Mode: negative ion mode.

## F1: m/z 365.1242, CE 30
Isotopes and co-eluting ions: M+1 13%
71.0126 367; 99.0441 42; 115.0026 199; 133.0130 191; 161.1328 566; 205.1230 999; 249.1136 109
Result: Likely formula C18H22O8 ([M-H]-, ion C18H21O8-). Confidence 0.87. It comes off at 6.3 min.
Peaks:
- 71.0126 = C3H3O2-
- 99.0441 = C5H7O2-
- 115.0026 = C4H3O4-
- 133.0130 = C4H5O5-
- 161.1328 = C12H17-
- 205.1230 = C13H17O2-

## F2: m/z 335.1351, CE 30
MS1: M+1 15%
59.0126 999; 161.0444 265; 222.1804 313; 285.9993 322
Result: Composition C14H23O9-; not identified further. Confidence 0.92. It comes off at 6.4 min.
Peaks:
- 59.0126 = C2H3O2-
- 161.0444 = C6H9O5-

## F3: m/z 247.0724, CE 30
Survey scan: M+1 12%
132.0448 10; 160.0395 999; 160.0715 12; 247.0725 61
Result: Likely formula C12H12N2O4 ([M-H]-, ion C12H11N2O4-). Confidence 0.99. It comes off at 6.5 min.
Peaks:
- 160.0395 = C9H6NO2- loss of C3H5NO2
- 247.0725 = C12H11N2O4- precursor

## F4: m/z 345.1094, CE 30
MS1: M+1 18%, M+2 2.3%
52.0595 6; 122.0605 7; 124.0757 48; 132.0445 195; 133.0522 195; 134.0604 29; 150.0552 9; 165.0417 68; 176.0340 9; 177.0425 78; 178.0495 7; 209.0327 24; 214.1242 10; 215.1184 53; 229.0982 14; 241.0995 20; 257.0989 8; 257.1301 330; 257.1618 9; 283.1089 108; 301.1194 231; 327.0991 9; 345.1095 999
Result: Unassigned. It comes off at 6.2 min.

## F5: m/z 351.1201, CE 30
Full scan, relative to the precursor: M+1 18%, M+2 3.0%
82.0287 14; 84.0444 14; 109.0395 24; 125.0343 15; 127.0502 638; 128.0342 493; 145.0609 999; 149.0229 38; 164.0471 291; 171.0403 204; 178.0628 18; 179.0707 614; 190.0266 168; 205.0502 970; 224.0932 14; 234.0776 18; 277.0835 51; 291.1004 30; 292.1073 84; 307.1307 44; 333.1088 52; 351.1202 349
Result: Composition C16H19N2O7-; not identified further. Confidence 1.00. It comes off at 6.6 min.
Peaks:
- 127.0502 = C5H7N2O2-
- 128.0342 = C5H6NO3-
- 145.0609 = C5H9N2O3-
- 171.0403 = C6H7N2O4-
- 179.0707 = C10H11O3-
- 205.0502 = C11H9O4-
- 351.1202 = C16H19N2O7- precursor

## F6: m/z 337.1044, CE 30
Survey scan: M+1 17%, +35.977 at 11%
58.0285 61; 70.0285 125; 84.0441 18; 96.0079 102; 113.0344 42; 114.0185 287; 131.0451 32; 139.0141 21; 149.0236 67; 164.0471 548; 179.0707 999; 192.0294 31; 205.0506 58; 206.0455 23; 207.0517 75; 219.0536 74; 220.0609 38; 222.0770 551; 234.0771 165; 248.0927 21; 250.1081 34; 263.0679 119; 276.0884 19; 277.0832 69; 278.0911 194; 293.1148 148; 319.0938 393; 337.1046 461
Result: Composition C15H17N2O7-; not identified further. Likely class: Carboxylic acids and derivatives. Confidence 0.99. It comes off at 6.6 min.
Peaks:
- 58.0285 = C2H4NO-
- 70.0285 = C3H4NO-
- 96.0079 = C4H2NO2-
- 113.0344 = C4H5N2O2-
- 114.0185 = C4H4NO3-
- 149.0236 = C8H5O3-
- 179.0707 = C10H11O3-
- 337.1046 = C15H17N2O7- precursor

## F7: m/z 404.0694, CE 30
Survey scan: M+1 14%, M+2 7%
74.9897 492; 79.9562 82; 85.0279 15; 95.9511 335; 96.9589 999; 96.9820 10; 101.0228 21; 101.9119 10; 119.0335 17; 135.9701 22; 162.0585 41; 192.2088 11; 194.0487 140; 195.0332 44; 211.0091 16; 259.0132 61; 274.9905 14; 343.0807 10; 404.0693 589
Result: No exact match. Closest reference: 4-Methylthiobutyl glucosinolate, CSCCCCC(=NOS(=O)(=O)O)SC1OC(CO)C(O)C(O)C1O ([M-H]- 420.0462), shifted by -15.9772 (+O -S). Ion C12H22NO10S2-, neutral C12H23NO10S2. The scaffold is a hypothesis. It comes off at 6.5 min.
Peaks:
- 74.9897 = C2H3OS-
- 85.0279 = C4H5O2-
- 96.9589 = HO4S-
- 101.0228 = C4H5O3-
- 119.0335 = C4H7O4-
- 162.0585 = C6H12NO2S-
- 404.0693 = C12H22NO10S2- precursor

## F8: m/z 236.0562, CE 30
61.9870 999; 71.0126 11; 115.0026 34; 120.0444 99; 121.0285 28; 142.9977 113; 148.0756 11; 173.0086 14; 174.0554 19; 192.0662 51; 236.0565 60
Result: Composition C11H10NO5-; not identified further. Confidence 0.99. It comes off at 6.2 min.
Peaks:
- 120.0444 = C7H6NO-
- 142.9977 = C5H3O5- loss of C6H7N
- 192.0662 = C10H10NO3- loss of CO2
- 236.0565 = C11H10NO5- precursor

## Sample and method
Source: Arabidopsis thaliana
MS platform: Thermo Q Exactive HF hybrid Orbitrap
Material: plant tissue
Method: HILIC amide, negative mode
Project: Arabidopsis Nit1 knockout metabolomics
